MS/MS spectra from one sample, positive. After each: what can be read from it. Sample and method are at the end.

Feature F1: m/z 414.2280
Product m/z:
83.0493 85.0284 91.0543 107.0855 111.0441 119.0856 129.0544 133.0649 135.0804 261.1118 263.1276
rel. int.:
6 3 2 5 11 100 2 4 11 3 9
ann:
[C5H7O+] - - [C8H11+] [C6H7O2+] [C9H11+] - [C9H9O+] [C9H11O+] - [C15H19O4+]
ID: Ion formula C24H32NO5+; adduct and structure open. (p = 0.96). RT = 688 s

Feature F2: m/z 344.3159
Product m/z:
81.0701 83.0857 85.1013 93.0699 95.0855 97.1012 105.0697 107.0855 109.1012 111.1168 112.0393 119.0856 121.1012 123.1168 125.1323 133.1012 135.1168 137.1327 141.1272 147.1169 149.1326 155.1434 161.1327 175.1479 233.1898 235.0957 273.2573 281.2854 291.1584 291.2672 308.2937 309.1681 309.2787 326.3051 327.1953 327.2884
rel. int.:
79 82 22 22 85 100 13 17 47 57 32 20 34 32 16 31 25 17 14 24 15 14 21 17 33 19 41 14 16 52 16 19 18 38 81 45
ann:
[C6H9+] [C6H11+] [C6H13+] [C7H9+] [C7H11+] [C7H13+] [C8H9+] [C8H11+] [C8H13+] [C8H15+] - [C9H11+] [C9H13+] [C9H15+] [C9H17+] [C10H13+] [C10H15+] [C10H17+] [C9H17O+] [C11H15+] [C11H17+] [C10H19O+] [C12H17+] [C13H19+] - - [C20H33+ (H9NO3 lost)] [C19H37O+ (CH5NO2 lost)] - [C20H35O+ (2 H2O + NH3 lost)] [C20H38NO+ (2 H2O lost)] - [C20H37O2+ (H2O + NH3 lost)] [C20H40NO2+ (H2O lost)] - [C20H39O3+ (NH3 lost)]
ID: Ion formula C20H42NO3+; adduct and structure open. (p = 0.99). RT = 688 s

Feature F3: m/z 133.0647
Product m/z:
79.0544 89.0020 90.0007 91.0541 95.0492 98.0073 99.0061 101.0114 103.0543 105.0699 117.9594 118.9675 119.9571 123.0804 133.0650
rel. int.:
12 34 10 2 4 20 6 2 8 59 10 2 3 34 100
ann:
[C6H7+ (C3H2O lost)] - - - [C6H7O+ (C3H2 lost)] - - - [C8H7+ (CH2O lost)] [C8H9+ (CO lost)] - - - - [C9H9O+ precursor]
ID: Ion formula C9H9O+; adduct and structure open. (p = 1.00). RT = 689 s

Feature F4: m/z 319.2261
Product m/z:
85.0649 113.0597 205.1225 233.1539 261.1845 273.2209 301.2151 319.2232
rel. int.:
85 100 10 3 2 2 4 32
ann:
[C5H9O+] [C6H9O2+] [C13H17O2+] - - - [C20H29O2+ (H2O lost)] [C20H31O3+ precursor]
ID: Best ion formula, uncertain: C20H31O3+. (p = 0.73). RT = 690 s

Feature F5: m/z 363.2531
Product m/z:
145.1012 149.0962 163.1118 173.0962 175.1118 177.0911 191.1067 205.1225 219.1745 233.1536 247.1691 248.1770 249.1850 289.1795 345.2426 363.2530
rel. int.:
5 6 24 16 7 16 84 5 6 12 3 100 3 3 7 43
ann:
[C11H13+] [C10H13O+] [C11H15O+] [C12H13O+] [C12H15O+] [C11H13O2+] [C12H15O2+] [C13H17O2+] [C15H23O+] [C15H21O2+] - [C16H24O2+•] - - [C22H33O3+ (H2O lost)] [C22H35O4+ precursor]
ID: Ion formula C22H35O4+; adduct and structure open. (p = 1.00). RT = 691 s

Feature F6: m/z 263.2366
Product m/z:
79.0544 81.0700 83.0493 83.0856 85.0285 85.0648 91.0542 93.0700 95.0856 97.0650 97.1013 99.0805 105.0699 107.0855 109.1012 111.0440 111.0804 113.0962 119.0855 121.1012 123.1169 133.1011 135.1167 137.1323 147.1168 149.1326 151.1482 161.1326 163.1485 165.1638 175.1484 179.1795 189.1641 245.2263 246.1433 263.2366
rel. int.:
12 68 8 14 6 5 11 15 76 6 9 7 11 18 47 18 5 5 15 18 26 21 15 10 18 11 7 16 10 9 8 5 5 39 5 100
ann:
[C6H7+] [C6H9+] [C5H7O+] [C6H11+] - [C5H9O+] [C7H7+] [C7H9+] [C7H11+] [C6H9O+] [C7H13+] [C6H11O+] [C8H9+] [C8H11+] [C8H13+] - [C7H11O+] [C7H13O+] [C9H11+] [C9H13+] [C9H15+] [C10H13+] [C10H15+] [C10H17+] [C11H15+] [C11H17+] [C11H19+] [C12H17+] [C12H19+] [C12H21+ (C6H10O lost)] [C13H19+ (C5H12O lost)] [C13H23+ (C5H8O lost)] [C14H21+ (C4H10O lost)] [C18H29+ (H2O lost)] - [C18H31O+ precursor]
ID: Ion formula C18H31O+; adduct and structure open. Class: Fatty Acyls. (p = 1.00). RT = 691 s

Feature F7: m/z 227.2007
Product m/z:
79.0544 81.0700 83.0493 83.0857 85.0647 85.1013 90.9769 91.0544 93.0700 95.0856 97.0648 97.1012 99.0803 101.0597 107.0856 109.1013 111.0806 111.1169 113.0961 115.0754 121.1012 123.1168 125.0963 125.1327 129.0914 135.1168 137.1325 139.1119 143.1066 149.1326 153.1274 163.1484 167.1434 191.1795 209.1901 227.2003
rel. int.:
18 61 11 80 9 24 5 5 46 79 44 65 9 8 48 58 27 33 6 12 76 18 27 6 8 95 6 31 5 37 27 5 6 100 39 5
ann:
[C6H7+] [C6H9+] [C5H7O+] [C6H11+] [C5H9O+] [C6H13+] - [C7H7+] [C7H9+] [C7H11+] [C6H9O+] [C7H13+] [C6H11O+] [C5H9O2+] [C8H11+] [C8H13+] [C7H11O+] [C8H15+] [C7H13O+] [C6H11O2+] [C9H13+] [C9H15+] [C8H13O+] [C9H17+] [C7H13O2+ (C7H14 lost)] - [C10H17+ (C4H10O2 lost)] [C9H15O+ (C5H12O lost)] [C8H15O2+ (C6H12 lost)] [C11H17+ (C3H10O2 lost)] [C10H17O+ (C4H10O lost)] [C12H19+ (C2H8O2 lost)] [C11H19O+ (C3H8O lost)] [C14H23+ (2 H2O lost)] [C14H25O+ (H2O lost)] [C14H27O2+ precursor]
ID: C14H27O2+; most likely C14H26O2 as [M+H]+. No structure assigned. (p = 0.96). RT = 692 s.
Possible structures (probability): delta-Tetradecalactone, CCCCCCCCCC1CCCC(=O)O1 as [M+H]+ (0.25) | gamma-Tetradecalactone, CCCCCCCCCCC1CCC(=O)O1 as [M+H]+ (0.07) | hydroxytetradecanoate, CCCCCCCCCCCC(O)CC(=O)O as [M+H-H2O]+ (0.06) | something else (0.62)

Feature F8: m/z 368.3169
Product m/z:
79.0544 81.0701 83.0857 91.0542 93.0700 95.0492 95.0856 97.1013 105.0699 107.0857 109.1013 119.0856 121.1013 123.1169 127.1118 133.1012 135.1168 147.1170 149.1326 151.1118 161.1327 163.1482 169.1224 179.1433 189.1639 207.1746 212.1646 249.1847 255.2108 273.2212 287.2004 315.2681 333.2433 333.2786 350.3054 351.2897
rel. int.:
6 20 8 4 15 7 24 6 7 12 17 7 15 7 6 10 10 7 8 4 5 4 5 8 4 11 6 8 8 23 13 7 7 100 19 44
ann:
[C6H7+] [C6H9+] [C6H11+] - [C7H9+] [C6H7O+] [C7H11+] [C7H13+] [C8H9+] [C8H11+] [C8H13+] [C9H11+] [C9H13+] [C9H15+] [C8H15O+] [C10H13+] [C10H15+] [C11H15+] [C11H17+] [C10H15O+] [C12H17+] - [C10H17O2+] [C12H19O+] [C14H21+] [C14H23O+] [C12H22NO2+] - [C19H27+] [C19H29O+ (C3H13NO2 lost)] - [C22H35O+ (2 H2O + NH3 lost)] - [C22H37O2+ (H2O + NH3 lost)] [C22H40NO2+ (H2O lost)] [C22H39O3+ (NH3 lost)]
ID: C22H42NO3+; most likely C22H38O3 as [M+NH4]+. No structure assigned. (p = 0.96). RT = 693 s.
Possible structures for C22H38O3 [M+NH4]+ (probability): 3,4-Dimethyl-5-pentyl-2-furanundecanoic acid, CCCCCc1oc(CCCCCCCCCCC(=O)O)c(C)c1C (0.11) | 11-(5-hexyl-4-methylfuran-2-yl)undecanoic acid, CCCCCCc1oc(CCCCCCCCCCC(=O)O)cc1C (0.03) | something else (0.86)

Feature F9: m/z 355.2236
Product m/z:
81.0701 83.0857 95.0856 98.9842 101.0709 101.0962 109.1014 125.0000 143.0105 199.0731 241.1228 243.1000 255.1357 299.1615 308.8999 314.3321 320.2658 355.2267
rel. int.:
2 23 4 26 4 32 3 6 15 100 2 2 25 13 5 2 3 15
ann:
- [C6H11+] [C7H11+] [H4O4P+] - [C6H13O+] - [C2H6O4P+] [C2H8O5P+] [C6H16O5P+] - - [C10H24O5P+] [C12H28O6P+ (C4H8 lost)] - - - [C16H36O6P+ precursor]
ID: C16H36O6P+; most likely C16H35O6P as [M+H]+. No structure assigned. Class: Organic phosphoric acids and derivatives. (p = 0.98). RT = 694 s.
Possible structures for C16H35O6P [M+H]+ (probability): CCCCOCCOP(=O)(OCCCC)OCCOCCCC (in silico) (0.22) | something else (0.78)

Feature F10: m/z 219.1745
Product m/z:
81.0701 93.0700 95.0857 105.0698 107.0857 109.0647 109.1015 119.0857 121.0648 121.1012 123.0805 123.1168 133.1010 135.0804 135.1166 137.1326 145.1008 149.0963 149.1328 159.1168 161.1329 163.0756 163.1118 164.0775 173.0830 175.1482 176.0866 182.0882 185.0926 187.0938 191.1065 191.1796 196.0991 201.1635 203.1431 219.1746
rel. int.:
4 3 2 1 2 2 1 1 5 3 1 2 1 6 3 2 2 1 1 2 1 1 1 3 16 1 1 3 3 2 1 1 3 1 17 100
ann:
[C6H9+] [C7H9+] [C7H11+] [C8H9+] [C8H11+] [C7H9O+] [C8H13+] [C9H11+] [C8H9O+ (C7H14 lost)] [C9H13+ (C6H10O lost)] [C8H11O+ (C7H12 lost)] [C9H15+ (C6H8O lost)] [C10H13+ (C5H10O lost)] [C9H11O+ (C6H12 lost)] [C10H15+ (C5H8O lost)] [C10H17+ (C5H6O lost)] [C11H13+ (C4H10O lost)] [C10H13O+ (C5H10 lost)] [C11H17+ (C4H6O lost)] [C12H15+ (C3H8O lost)] [C12H17+ (C3H6O lost)] - [C11H15O+ (C4H8 lost)] - - [C13H19+ (C2H4O lost)] - - - - - [C14H23+ (CO lost)] - [C15H21+ (H2O lost)] [C14H19O+ (CH4 lost)] [C15H23O+ precursor]
ID: Ion formula C15H23O+; adduct and structure open. (p = 1.00). RT = 695 s.
Possible structures for C15H22O [M+H]+ (probability): Nootkatone, C=C(C)C1CCC2=CC(=O)CC(C)C2(C)C1 (0.26) | CC1CCC=C2CC(=O)C3C(C3(C)C)C21C (0.04) | C=C(C)C1CCC(C)=C2C(=O)CCC2(C)C1 (0.04) | something else (0.66)

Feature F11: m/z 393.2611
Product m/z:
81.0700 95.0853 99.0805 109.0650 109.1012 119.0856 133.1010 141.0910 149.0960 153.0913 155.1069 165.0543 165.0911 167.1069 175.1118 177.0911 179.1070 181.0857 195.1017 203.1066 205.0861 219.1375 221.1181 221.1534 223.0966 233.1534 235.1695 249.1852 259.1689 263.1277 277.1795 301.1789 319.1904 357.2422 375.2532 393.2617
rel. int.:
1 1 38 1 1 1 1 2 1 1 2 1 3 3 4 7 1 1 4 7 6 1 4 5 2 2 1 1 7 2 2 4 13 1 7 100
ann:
- - [C6H11O+] - - - - [C8H13O2+] - - [C9H15O2+] - [C10H13O2+] [C10H15O2+] [C12H15O+] [C11H13O2+] - - [C11H15O3+] [C13H15O2+] [C12H13O3+] - [C13H17O3+] [C14H21O2+] [C12H15O4+] [C15H21O2+] - - [C17H23O2+] [C15H19O4+] [C17H25O3+] - [C19H27O4+ (C4H10O lost)] - [C23H35O4+ (H2O lost)] [C23H37O5+ precursor]
ID: Ion formula C23H37O5+; adduct and structure open. (p = 0.99). RT = 695 s

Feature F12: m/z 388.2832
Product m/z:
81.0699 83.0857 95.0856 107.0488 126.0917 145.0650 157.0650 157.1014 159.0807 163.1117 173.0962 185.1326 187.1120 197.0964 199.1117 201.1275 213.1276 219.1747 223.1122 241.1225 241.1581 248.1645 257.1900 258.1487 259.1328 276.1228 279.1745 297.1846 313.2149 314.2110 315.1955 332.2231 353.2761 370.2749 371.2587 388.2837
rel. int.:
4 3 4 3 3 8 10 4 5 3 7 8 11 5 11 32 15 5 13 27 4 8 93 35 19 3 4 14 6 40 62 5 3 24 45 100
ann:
[C6H9+] - - - - [C10H9O+] [C11H9O+] [C12H13+] [C11H11O+] - [C12H13O+] [C14H17+] [C13H15O+] [C14H13O+] [C14H15O+] [C14H17O+] [C15H17O+] [C15H23O+] - - [C17H21O+] [C15H22NO2+] [C18H25O+] [C16H20NO2+] [C16H19O3+] - - - [C21H29O2+ (C3H9NO lost)] [C20H28NO2+ (C4H10O lost)] [C20H27O3+ (C4H11N lost)] [C20H30NO3+ (C4H8 lost)] - [C24H36NO2+ (H2O lost)] [C24H35O3+ (NH3 lost)] [C24H38NO3+ precursor]
ID: Best ion formula, uncertain: C24H38NO3+. (p = 0.82). RT = 696 s

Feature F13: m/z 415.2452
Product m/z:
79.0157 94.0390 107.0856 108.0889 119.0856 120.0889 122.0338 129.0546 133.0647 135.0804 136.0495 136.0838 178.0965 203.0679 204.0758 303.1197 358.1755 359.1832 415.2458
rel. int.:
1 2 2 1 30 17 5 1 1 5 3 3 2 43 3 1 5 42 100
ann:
- - [C8H11+] - [C9H11+] - - - - [C9H11O+] - - - [C10H12NaO3+] - - [C19H27NaO5+•] [C19H28NaO5+ (C4H8 lost)] [C23H36NaO5+ precursor]
ID: Ion formula C23H36NaO5+; adduct and structure open. This ion alone may not settle the call. (p = 0.97). RT = 697 s

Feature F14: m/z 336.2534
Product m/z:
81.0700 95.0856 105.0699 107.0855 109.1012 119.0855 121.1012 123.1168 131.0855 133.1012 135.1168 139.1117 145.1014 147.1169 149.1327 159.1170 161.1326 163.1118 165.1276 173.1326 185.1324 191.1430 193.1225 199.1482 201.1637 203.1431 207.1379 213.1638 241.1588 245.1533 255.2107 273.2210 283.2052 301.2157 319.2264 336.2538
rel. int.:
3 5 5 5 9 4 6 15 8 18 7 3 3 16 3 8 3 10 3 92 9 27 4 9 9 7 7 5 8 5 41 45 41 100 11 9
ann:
- [C7H11+] [C8H9+] [C8H11+] [C8H13+] - [C9H13+] [C9H15+] [C10H11+] [C10H13+] [C10H15+] - - [C11H15+] - [C12H15+] - [C11H15O+] - [C13H17+] - [C13H19O+] - - [C15H21+] [C14H19O+] [C13H19O2+] - [C17H21O+ (C3H13NO2 lost)] - [C19H27+ (CH7NO3 lost)] [C19H29O+ (CH5NO2 lost)] [C20H27O+ (2 H2O + NH3 lost)] [C20H29O2+ (H2O + NH3 lost)] [C20H31O3+ (NH3 lost)] [C20H34NO3+ precursor]
ID: Ion formula C20H34NO3+; adduct and structure open. (p = 1.00). RT = 698 s

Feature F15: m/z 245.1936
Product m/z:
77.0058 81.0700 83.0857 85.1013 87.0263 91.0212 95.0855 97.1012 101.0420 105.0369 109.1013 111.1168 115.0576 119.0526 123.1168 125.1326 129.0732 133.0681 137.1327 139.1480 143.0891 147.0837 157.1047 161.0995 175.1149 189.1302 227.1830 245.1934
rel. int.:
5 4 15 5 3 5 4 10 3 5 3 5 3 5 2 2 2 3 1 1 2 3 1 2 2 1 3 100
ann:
[C2H5OS+] [C6H9+] [C6H11+] [C6H13+] [C4H7S+] [C3H7OS+] [C7H11+] [C7H13+] [C5H9S+] [C4H9OS+] [C8H13+] [C8H15+] [C6H11S+] [C5H11OS+] [C9H15+] [C9H17+] [C7H13S+] [C6H13OS+] [C10H17+] [C10H19+] [C8H15S+] [C7H15OS+ (C7H14 lost)] [C9H17S+ (C5H12O lost)] [C8H17OS+ (C6H12 lost)] [C9H19OS+ (C5H10 lost)] [C10H21OS+ (C4H8 lost)] [C14H27S+ (H2O lost)] [C14H29OS+ precursor]
ID: C14H29OS+; most likely C14H28OS as [M+H]+. No structure assigned. (p = 0.90). RT = 698 s

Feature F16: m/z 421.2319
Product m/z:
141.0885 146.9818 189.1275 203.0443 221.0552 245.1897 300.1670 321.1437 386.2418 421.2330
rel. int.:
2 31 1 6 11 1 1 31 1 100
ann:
[C6H14NaO2+] [C2H5NaO4P+] - [C6H13NaO4P+] [C6H15NaO5P+] - - [C12H27NaO6P+] - [C18H39NaO7P+ precursor]
ID: C18H39NaO7P+; most likely C18H39O7P as [M+Na]+. No structure assigned. Class: Organic phosphoric acids and derivatives. (p = 1.00). RT = 699 s.
Possible structures for C18H39O7P [M+Na]+ (probability): Tri(butoxyethyl)phosphate, CCCCOCCOP(=O)(OCCOCCCC)OCCOCCCC (0.17) | something else (0.83)

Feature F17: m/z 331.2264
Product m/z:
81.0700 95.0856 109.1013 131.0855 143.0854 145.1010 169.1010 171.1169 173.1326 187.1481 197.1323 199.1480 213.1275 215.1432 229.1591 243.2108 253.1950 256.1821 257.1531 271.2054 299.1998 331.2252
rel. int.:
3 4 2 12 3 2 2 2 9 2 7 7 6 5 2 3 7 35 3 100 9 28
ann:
- - - [C10H11+] - - - - [C13H17+] - [C15H17+] [C15H19+] [C15H17O+] [C15H19O+] - - [C19H25+ (C2H6O3 lost)] [C18H24O+•] - [C19H27O+ (C2H4O2 lost)] [C20H27O2+ (CH4O lost)] [C21H31O3+ precursor]
ID: Ion formula C21H31O3+; adduct and structure open. (p = 1.00). RT = 700 s

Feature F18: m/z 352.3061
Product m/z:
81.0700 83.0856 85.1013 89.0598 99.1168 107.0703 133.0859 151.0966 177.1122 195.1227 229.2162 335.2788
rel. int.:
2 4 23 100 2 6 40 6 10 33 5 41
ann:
- - [C6H13+] - - [C4H11O3+] - [C6H15O4+] - [C8H19O5+] - [C18H39O5+ (NH3 lost)]
ID: C18H42NO5+; most likely C18H38O5 as [M+NH4]+. No structure assigned. (p = 0.99). RT = 702 s.
Possible structures for C18H38O5 [M+NH4]+ (probability): 2-[2-[2-(2-decoxyethoxy)ethoxy]ethoxy]ethanol, CCCCCCCCCCOCCOCCOCCOCCO (0.37) | 2-[2-[2-[2-(8-methylnonoxy)ethoxy]ethoxy]ethoxy]ethanol, CC(C)CCCCCCCOCCOCCOCCOCCO (0.05) | something else (0.58)
